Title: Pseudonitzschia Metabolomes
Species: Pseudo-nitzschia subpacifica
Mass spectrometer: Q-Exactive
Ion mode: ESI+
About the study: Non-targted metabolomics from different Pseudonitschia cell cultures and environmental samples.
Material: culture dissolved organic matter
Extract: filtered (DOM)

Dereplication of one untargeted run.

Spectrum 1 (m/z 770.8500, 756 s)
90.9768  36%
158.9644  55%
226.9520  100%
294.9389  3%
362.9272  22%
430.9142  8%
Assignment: Unknown.

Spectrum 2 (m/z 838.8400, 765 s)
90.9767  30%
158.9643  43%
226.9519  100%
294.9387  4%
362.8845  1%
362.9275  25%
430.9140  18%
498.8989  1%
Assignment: Unknown.

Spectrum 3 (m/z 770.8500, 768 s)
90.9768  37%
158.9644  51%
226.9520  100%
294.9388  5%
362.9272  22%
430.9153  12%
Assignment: No confident match or formula.

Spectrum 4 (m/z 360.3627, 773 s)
91.0543  40% "C7H7+"
98.8590  1%
168.9824  1%
268.2996  20% "C18H38N+ loss of C7H8"
360.3632  100% "precursor"
Assignment: The ion is C25H46N+. Likely class: Benzene and substituted derivatives. Estimated probability 1.00.
